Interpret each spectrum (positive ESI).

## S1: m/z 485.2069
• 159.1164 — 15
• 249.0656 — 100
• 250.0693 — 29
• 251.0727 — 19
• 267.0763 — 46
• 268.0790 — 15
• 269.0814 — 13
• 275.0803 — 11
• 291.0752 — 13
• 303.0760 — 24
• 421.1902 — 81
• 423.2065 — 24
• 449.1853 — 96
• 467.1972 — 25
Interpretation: Likely formula C29H28N2O5 ([M+H]+, ion C29H29N2O5+). Likely class: Diazanaphthalenes. Elutes at 5.6 min.
Fragment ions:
  159.1164 C12H15+
  249.0656 C15H9N2O2+
  267.0763 C15H11N2O3+
  303.0760 C18H11N2O3+
  423.2065 C28H27N2O2+
  449.1853 C29H25N2O3+
  467.1972 C29H27N2O4+

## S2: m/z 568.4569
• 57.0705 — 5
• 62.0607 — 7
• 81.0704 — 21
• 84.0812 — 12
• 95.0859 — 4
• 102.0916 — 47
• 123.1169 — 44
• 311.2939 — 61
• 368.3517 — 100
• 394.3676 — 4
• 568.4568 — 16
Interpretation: Likely formula C33H61NO6 ([M+H]+, ion C33H62NO6+). Likely class: Fatty Acyls. Elutes at 5.5 min.
Structure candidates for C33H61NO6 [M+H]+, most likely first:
  0.22 CCCCCCCCCCCCCCCCCC(=O)OCCN1C(C)(C)CC(OC(=O)CCC(=O)O)CC1(C)C (in silico)
  0.78 none of these
Fragment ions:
  57.0705 C4H9+
  62.0607 C2H8NO+
  81.0704 C6H9+
  84.0812 C5H10N+
  95.0859 C7H11+
  102.0916 C5H12NO+
  123.1169 C9H15+
  311.2939 C20H39O2+
  368.3517 C23H46NO2+
  394.3676 C25H48NO2+
  568.4568 C33H62NO6+ precursor

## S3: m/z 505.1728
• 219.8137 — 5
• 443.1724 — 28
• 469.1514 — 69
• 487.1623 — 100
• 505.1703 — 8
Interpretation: Ion C23H26FN4O8+; neutral C23H25FN4O8, RDBE 13; structure open. Elutes at 5.6 min.
Fragment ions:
  443.1724 C22H24FN4O5+
  469.1514 C23H22FN4O6+
  487.1623 C23H24FN4O7+
  505.1703 C23H26FN4O8+ precursor

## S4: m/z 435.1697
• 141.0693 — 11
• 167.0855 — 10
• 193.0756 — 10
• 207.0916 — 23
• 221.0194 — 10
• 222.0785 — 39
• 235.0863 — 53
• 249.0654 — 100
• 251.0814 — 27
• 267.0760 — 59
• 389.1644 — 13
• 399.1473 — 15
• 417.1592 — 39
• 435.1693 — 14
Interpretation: Composition C28H23N2O3+; not identified further. Elutes at 5.6 min.
Fragment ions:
  141.0693 C11H9+
  167.0855 C13H11+
  193.0756 C13H9N2+
  207.0916 C14H11N2+
  222.0785 C14H10N2O+•
  235.0863 C15H11N2O+
  249.0654 C15H9N2O2+
  251.0814 C15H11N2O2+
  267.0760 C15H11N2O3+
  389.1644 C27H21N2O+
  417.1592 C28H21N2O2+
  435.1693 C28H23N2O3+ precursor

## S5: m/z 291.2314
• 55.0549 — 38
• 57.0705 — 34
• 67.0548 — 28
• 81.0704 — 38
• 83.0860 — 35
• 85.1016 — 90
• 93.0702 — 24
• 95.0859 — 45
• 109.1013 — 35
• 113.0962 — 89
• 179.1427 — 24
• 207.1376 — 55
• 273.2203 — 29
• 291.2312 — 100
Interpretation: Composition C19H31O2+; not identified further. Elutes at 5.7 min.
Fragment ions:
  55.0549 C4H7+
  57.0705 C4H9+
  67.0548 C5H7+
  81.0704 C6H9+
  83.0860 C6H11+
  85.1016 C6H13+
  93.0702 C7H9+
  95.0859 C7H11+
  109.1013 C8H13+
  113.0962 C7H13O+
  179.1427 C12H19O+
  207.1376 C13H19O2+
  291.2312 C19H31O2+ precursor

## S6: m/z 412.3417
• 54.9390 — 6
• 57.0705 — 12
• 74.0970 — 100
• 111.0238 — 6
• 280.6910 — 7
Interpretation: Composition C24H46NO4+; not identified further. Elutes at 5.7 min.
Fragment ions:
  57.0705 C4H9+
  74.0970 C4H12N+

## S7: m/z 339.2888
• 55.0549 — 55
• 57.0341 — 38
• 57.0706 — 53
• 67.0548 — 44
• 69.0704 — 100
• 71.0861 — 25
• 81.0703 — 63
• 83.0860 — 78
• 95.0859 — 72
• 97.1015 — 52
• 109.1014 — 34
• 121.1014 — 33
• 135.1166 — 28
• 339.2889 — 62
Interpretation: Composition C21H39O3+; not identified further. Likely class: Glycerolipids. Elutes at 5.8 min.
Fragment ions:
  55.0549 C4H7+
  57.0341 C3H5O+
  57.0706 C4H9+
  67.0548 C5H7+
  69.0704 C5H9+
  71.0861 C5H11+
  81.0703 C6H9+
  83.0860 C6H11+
  95.0859 C7H11+
  97.1015 C7H13+
  109.1014 C8H13+
  121.1014 C9H13+
  135.1166 C10H15+
  339.2889 C21H39O3+ precursor

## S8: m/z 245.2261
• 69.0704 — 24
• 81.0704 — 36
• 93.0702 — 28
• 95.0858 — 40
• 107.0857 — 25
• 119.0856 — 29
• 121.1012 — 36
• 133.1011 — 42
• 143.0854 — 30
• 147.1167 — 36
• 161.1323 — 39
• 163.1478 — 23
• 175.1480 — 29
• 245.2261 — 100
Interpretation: The ion is best explained as C18H29+. Elutes at 5.8 min.
Fragment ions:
  69.0704 C5H9+
  81.0704 C6H9+
  93.0702 C7H9+
  95.0858 C7H11+
  107.0857 C8H11+
  119.0856 C9H11+
  121.1012 C9H13+
  133.1011 C10H13+
  147.1167 C11H15+
  161.1323 C12H17+
  163.1478 C12H19+
  175.1480 C13H19+
  245.2261 C18H29+ precursor

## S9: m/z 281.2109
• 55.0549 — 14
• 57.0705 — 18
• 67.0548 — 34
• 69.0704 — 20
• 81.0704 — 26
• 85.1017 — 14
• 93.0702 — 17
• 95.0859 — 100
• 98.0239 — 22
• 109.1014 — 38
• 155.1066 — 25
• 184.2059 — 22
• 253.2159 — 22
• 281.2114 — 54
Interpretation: Composition C17H29O3+; not identified further. Elutes at 5.7 min.
Fragment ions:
  55.0549 C4H7+
  57.0705 C4H9+
  67.0548 C5H7+
  69.0704 C5H9+
  81.0704 C6H9+
  85.1017 C6H13+
  93.0702 C7H9+
  95.0859 C7H11+
  109.1014 C8H13+
  155.1066 C9H15O2+
  253.2159 C16H29O2+
  281.2114 C17H29O3+ precursor

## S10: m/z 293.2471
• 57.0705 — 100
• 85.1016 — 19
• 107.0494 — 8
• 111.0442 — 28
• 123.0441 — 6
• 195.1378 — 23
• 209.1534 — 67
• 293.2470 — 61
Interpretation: Likely formula C19H32O2 ([M+H]+, ion C19H33O2+). Likely class: Phenols. Elutes at 5.8 min.
Structure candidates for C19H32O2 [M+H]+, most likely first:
  0.30 2-hexyl-5-heptylresorcinol, CCCCCCCc1cc(O)c(CCCCCC)c(O)c1
  0.07 CCCCCCCc1c(O)cc(CCCC(C)C)cc1O (in silico)
  0.63 none of these
Fragment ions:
  57.0705 C4H9+
  85.1016 C6H13+
  107.0494 C7H7O+
  111.0442 C6H7O2+
  123.0441 C7H7O2+
  195.1378 C12H19O2+
  209.1534 C13H21O2+
  293.2470 C19H33O2+ precursor

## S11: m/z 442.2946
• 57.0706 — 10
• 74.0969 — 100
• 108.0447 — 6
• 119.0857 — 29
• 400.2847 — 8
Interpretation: Best formula C27H39NO4 as [M+H]+; not identified further. Elutes at 5.7 min.
Fragment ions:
  57.0706 C4H9+
  74.0969 C4H12N+
  108.0447 C6H6NO+
  119.0857 C9H11+
  400.2847 C25H38NO3+

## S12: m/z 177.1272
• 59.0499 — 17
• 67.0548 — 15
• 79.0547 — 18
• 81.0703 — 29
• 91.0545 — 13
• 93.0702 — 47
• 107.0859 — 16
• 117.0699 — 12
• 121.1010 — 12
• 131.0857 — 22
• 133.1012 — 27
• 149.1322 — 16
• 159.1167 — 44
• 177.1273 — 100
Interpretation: Composition C12H17O+; not identified further. Elutes at 5.7 min.
Fragment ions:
  59.0499 C3H7O+
  67.0548 C5H7+
  79.0547 C6H7+
  81.0703 C6H9+
  91.0545 C7H7+
  93.0702 C7H9+
  107.0859 C8H11+
  117.0699 C9H9+
  121.1010 C9H13+
  131.0857 C10H11+
  133.1012 C10H13+
  149.1322 C11H17+
  159.1167 C12H15+
  177.1273 C12H17O+ precursor

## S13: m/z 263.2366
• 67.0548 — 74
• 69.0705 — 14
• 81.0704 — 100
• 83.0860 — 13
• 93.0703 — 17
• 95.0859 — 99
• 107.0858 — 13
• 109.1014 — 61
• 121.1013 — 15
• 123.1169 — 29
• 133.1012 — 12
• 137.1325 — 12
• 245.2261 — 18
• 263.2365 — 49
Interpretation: Composition C18H31O+; not identified further. Likely class: Fatty Acyls. Elutes at 5.8 min.
Fragment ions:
  67.0548 C5H7+
  69.0705 C5H9+
  81.0704 C6H9+
  83.0860 C6H11+
  93.0703 C7H9+
  95.0859 C7H11+
  107.0858 C8H11+
  109.1014 C8H13+
  121.1013 C9H13+
  123.1169 C9H15+
  133.1012 C10H13+
  137.1325 C10H17+
  245.2261 C18H29+
  263.2365 C18H31O+ precursor

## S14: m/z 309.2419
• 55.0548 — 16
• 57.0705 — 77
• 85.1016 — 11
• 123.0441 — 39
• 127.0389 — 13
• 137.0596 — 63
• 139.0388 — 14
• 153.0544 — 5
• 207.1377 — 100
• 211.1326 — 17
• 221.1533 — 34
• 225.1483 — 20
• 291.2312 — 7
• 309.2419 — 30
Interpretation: Likely formula C19H32O3 ([M+H]+, ion C19H33O3+). Elutes at 5.7 min.
Fragment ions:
  55.0548 C4H7+
  57.0705 C4H9+
  85.1016 C6H13+
  123.0441 C7H7O2+
  127.0389 C6H7O3+
  137.0596 C8H9O2+
  139.0388 C7H7O3+
  153.0544 C8H9O3+
  207.1377 C13H19O2+
  211.1326 C12H19O3+
  221.1533 C14H21O2+
  225.1483 C13H21O3+
  291.2312 C19H31O2+
  309.2419 C19H33O3+ precursor

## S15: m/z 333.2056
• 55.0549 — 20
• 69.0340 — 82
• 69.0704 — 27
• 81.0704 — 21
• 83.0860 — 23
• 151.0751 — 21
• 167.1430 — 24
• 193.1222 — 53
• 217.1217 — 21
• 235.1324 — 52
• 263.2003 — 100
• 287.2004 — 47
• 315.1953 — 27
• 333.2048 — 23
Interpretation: Composition C20H29O4+; not identified further. Elutes at 5.5 min.
Fragment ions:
  55.0549 C4H7+
  69.0340 C4H5O+
  69.0704 C5H9+
  81.0704 C6H9+
  83.0860 C6H11+
  151.0751 C9H11O2+
  167.1430 C11H19O+
  193.1222 C12H17O2+
  217.1217 C14H17O2+
  235.1324 C14H19O3+
  263.2003 C17H27O2+
  287.2004 C19H27O2+
  315.1953 C20H27O3+
  333.2048 C20H29O4+ precursor

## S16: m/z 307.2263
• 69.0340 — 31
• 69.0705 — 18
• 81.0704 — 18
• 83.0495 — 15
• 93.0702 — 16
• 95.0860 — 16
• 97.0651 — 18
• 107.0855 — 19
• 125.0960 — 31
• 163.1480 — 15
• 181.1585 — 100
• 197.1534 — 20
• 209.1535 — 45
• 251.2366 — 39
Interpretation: Composition C19H31O3+; not identified further. Elutes at 5.6 min.
Fragment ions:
  69.0340 C4H5O+
  69.0705 C5H9+
  81.0704 C6H9+
  83.0495 C5H7O+
  93.0702 C7H9+
  95.0860 C7H11+
  97.0651 C6H9O+
  107.0855 C8H11+
  125.0960 C8H13O+
  163.1480 C12H19+
  181.1585 C12H21O+
  197.1534 C12H21O2+
  209.1535 C13H21O2+
  251.2366 C17H31O+

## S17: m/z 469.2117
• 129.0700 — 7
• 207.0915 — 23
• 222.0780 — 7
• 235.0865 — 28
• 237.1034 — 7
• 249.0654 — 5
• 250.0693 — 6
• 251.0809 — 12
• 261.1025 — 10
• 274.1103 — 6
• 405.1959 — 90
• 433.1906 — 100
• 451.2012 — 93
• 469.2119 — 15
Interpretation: Composition C29H29N2O4+; not identified further. Elutes at 5.6 min.
Fragment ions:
  129.0700 C10H9+
  207.0915 C14H11N2+
  235.0865 C15H11N2O+
  237.1034 C15H13N2O+
  249.0654 C15H9N2O2+
  251.0809 C15H11N2O2+
  261.1025 C17H13N2O+
  405.1959 C28H25N2O+
  433.1906 C29H25N2O2+
  451.2012 C29H27N2O3+
  469.2119 C29H29N2O4+ precursor

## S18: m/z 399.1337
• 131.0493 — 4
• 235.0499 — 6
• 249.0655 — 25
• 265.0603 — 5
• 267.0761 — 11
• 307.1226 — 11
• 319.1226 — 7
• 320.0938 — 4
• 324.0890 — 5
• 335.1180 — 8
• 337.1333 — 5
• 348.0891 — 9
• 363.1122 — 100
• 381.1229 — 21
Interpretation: Likely formula C24H18N2O4 ([M+H]+, ion C24H19N2O4+). Likely class: Diazanaphthalenes. Elutes at 5.5 min.
Fragment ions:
  131.0493 C9H7O+
  249.0655 C15H9N2O2+
  265.0603 C15H9N2O3+
  267.0761 C15H11N2O3+
  307.1226 C22H15N2+
  319.1226 C23H15N2+
  335.1180 C23H15N2O+
  337.1333 C23H17N2O+
  363.1122 C24H15N2O2+
  381.1229 C24H17N2O3+

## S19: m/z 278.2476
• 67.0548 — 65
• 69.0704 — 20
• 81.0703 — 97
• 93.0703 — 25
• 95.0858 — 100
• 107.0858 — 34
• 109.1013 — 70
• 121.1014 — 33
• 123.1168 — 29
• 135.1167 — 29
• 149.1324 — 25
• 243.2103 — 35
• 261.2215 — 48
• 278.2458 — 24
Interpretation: Composition C18H32NO+; not identified further. Likely class: Fatty Acyls. Elutes at 5.7 min.
Fragment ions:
  67.0548 C5H7+
  69.0704 C5H9+
  81.0703 C6H9+
  93.0703 C7H9+
  95.0858 C7H11+
  107.0858 C8H11+
  109.1013 C8H13+
  121.1014 C9H13+
  123.1168 C9H15+
  135.1167 C10H15+
  149.1324 C11H17+
  243.2103 C18H27+
  261.2215 C18H29O+
  278.2458 C18H32NO+ precursor

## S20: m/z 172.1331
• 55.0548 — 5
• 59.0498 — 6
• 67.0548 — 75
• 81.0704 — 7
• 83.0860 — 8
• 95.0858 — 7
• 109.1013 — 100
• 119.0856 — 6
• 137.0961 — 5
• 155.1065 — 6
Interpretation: Composition C9H18NO2+; not identified further. Elutes at 5.7 min.
Fragment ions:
  55.0548 C4H7+
  59.0498 C3H7O+
  67.0548 C5H7+
  81.0704 C6H9+
  83.0860 C6H11+
  95.0858 C7H11+
  109.1013 C8H13+
  119.0856 C9H11+
  137.0961 C9H13O+
  155.1065 C9H15O2+

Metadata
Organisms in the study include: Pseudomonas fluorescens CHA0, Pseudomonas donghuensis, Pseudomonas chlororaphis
Instrument: Q Exactive HF
Preparation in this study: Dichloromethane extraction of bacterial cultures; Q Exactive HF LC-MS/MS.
Extract: dichloromethane
Study: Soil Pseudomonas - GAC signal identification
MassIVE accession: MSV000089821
